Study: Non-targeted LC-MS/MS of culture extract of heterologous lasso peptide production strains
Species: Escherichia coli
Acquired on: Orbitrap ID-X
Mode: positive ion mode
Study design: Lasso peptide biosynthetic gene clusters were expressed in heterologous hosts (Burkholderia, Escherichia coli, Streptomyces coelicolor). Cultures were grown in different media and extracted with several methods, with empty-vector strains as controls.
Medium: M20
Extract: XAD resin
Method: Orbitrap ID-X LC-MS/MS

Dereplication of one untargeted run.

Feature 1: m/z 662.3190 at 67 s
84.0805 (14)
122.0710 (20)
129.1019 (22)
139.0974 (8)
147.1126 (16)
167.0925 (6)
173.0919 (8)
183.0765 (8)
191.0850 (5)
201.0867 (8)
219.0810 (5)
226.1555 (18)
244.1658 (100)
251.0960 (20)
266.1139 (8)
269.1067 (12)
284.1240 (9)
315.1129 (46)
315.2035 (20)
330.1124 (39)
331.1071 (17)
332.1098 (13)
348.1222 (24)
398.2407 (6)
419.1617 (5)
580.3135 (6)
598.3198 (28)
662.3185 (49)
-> Ion C27H48N7O10S+, likely [M+H]+ of C27H47N7O10S; structure open. Class: Polypeptides. Estimated probability 0.90.
Fragment ions: 84.0805 = C5H10N+; 122.0710 = C6H8N3+; 129.1019 = C6H13N2O+; 139.0974 = C6H11N4+; 147.1126 = C6H15N2O2+; 167.0925 = C7H11N4O+; 173.0919 = C7H13N2O3+; 183.0765 = C8H11N2O3+; 201.0867 = C8H13N2O4+; 219.0810 = C16H11O+; 226.1555 = C11H20N3O2+; 244.1658 = C11H22N3O3+; 251.0960 = C11H15N4OS+; 284.1240 = C12H18N3O5+; 315.2035 = C14H27N4O4+; 398.2407 = C18H32N5O5+; 580.3135 = C23H46N7O8S+; 598.3198 = C26H44N7O9+; 662.3185 = C27H48N7O10S+ precursor
Structure candidates for C27H47N7O10S [M+H]+, most likely first: CC(NC(=O)C(N)CCC(=O)O)C(=O)NC(CCS(C)=O)C(=O)NC(C)C(=O)N1CCCC1C(=O)NC(CCCCN)C(=O)O (in silico): 0.17; something else: 0.83

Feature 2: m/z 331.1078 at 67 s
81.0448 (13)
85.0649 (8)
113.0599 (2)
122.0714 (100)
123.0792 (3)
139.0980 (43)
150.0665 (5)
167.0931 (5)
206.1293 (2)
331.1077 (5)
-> Ion C12H19N4O5S+, likely [M+H]+ of C12H18N4O5S; structure open. Estimated probability 0.95.
Fragment ions: 81.0448 = C4H5N2+; 85.0649 = C5H9O+; 122.0714 = C6H8N3+; 139.0980 = C6H11N4+; 150.0665 = C7H8N3O+; 167.0931 = C7H11N4O+; 331.1077 = C12H19N4O5S+ precursor
Structure candidates for C12H18N4O5S [M+H]+, most likely first: CC(=C(CCO)S(=O)(=O)O)N(C=O)Cc1cnc(C)nc1N: 0.34; something else: 0.66

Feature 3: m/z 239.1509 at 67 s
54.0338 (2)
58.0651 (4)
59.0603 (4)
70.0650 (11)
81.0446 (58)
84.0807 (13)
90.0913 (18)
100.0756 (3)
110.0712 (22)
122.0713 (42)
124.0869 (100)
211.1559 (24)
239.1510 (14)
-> Ion formula C11H19N4O2+; adduct and structure open. Estimated probability 0.97.
Fragment ions: 58.0651 = C3H8N+; 70.0650 = C4H8N+; 81.0446 = C4H5N2+; 84.0807 = C5H10N+; 90.0913 = C4H12NO+; 110.0712 = C5H8N3+; 122.0713 = C6H8N3+; 124.0869 = C6H10N3+; 211.1559 = C10H19N4O+; 239.1510 = C11H19N4O2+ precursor

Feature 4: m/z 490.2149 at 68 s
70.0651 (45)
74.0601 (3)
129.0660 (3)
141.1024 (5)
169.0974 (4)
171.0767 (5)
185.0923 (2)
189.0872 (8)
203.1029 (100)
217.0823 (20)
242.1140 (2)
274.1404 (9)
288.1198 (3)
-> Ion C19H32N5O10+, likely [M+H]+ of C19H31N5O10; structure open. Class: Polypeptides. Estimated probability 1.00.
Fragment ions: 70.0651 = C4H8N+; 141.1024 = C7H13N2O+; 171.0767 = C7H11N2O3+; 189.0872 = C7H13N2O4+; 203.1029 = C8H15N2O4+; 217.0823 = C8H13N2O5+; 274.1404 = C11H20N3O5+

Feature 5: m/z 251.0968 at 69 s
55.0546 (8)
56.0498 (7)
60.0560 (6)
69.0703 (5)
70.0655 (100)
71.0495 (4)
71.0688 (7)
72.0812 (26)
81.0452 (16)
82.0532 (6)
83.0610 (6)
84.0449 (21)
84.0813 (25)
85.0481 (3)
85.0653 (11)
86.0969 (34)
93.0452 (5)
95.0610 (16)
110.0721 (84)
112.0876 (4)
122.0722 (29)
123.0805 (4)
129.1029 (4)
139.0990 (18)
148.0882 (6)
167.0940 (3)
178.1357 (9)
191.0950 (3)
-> Tentative composition C11H15N4OS+. Estimated probability 0.82. May be an in-source fragment of 1.
Fragment ions: 55.0546 = C4H7+; 56.0498 = C3H6N+; 69.0703 = C5H9+; 70.0655 = C4H8N+; 72.0812 = C4H10N+; 81.0452 = C4H5N2+; 83.0610 = C4H7N2+; 84.0449 = C4H6NO+; 84.0813 = C5H10N+; 85.0653 = C5H9O+; 86.0969 = C5H12N+; 93.0452 = C5H5N2+; 95.0610 = C5H7N2+; 110.0721 = C5H8N3+; 122.0722 = C6H8N3+

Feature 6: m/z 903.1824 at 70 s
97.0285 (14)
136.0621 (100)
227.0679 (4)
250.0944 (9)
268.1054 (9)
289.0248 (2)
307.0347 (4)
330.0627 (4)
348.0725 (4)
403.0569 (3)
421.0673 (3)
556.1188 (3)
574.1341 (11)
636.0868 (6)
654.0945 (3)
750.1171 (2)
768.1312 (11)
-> Ion C29H37N12O18P2+, likely [M+H]+ of C29H36N12O18P2; structure open. Class: Pyrimidine nucleotides. Estimated probability 0.95.
Fragment ions: 97.0285 = C5H5O2+; 136.0621 = C5H6N5+; 768.1312 = C25H28N11O14P2+
Structure candidates for C29H36N12O18P2 [M+H]+, most likely first: Nc1ncnc2c1ncn2C1OC(COP(=O)(O)OC2C(COP(=O)(O)OC3C(CO)OC(n4cnc5c(N)ncnc54)C3O)OC(n3ccc(=O)[nH]c3=O)C2O)C(O)C1O: 0.31; Nc1ncnc2c1ncn2C1OC(COP(=O)(O)OC2C(COP(=O)(O)OC3C(CO)OC(n4ccc(=O)[nH]c4=O)C3O)OC(n3cnc4c(N)ncnc43)C2O)C(O)C1O: 0.05; something else: 0.64

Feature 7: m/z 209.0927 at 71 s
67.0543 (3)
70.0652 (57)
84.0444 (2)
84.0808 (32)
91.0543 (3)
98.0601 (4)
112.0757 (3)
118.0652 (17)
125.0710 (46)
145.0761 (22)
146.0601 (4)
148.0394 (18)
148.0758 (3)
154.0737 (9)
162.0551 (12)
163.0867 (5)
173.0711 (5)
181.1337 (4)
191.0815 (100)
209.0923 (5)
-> Ion C10H13N2O3+, likely [M+H]+ of C10H12N2O3; structure open. Estimated probability 0.93.
Fragment ions: 70.0652 = C4H8N+; 84.0808 = C5H10N+; 118.0652 = C8H8N+; 125.0710 = C6H9N2O+; 145.0761 = C9H9N2+; 146.0601 = C9H8NO+; 148.0394 = C8H6NO2+; 162.0551 = C9H8NO2+; 163.0867 = C9H11N2O+; 173.0711 = C10H9N2O+; 191.0815 = C10H11N2O2+; 209.0923 = C10H13N2O3+ precursor

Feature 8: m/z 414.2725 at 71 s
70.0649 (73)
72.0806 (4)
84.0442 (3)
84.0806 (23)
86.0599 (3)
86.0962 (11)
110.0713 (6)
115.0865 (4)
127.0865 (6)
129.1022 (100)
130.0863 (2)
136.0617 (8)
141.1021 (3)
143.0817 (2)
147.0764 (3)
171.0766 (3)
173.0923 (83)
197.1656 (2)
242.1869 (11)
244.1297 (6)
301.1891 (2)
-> Ion C19H36N5O5+, likely [M+H]+ of C19H35N5O5; structure open. Class: Polypeptides. Estimated probability 0.98.
Fragment ions: 70.0649 = C4H8N+; 72.0806 = C4H10N+; 84.0806 = C5H10N+; 86.0962 = C5H12N+; 110.0713 = C5H8N3+; 115.0865 = C5H11N2O+; 127.0865 = C6H11N2O+; 129.1022 = C6H13N2O+; 136.0617 = C5H6N5+; 173.0923 = C7H13N2O3+; 242.1869 = C12H24N3O2+; 244.1297 = C10H18N3O4+
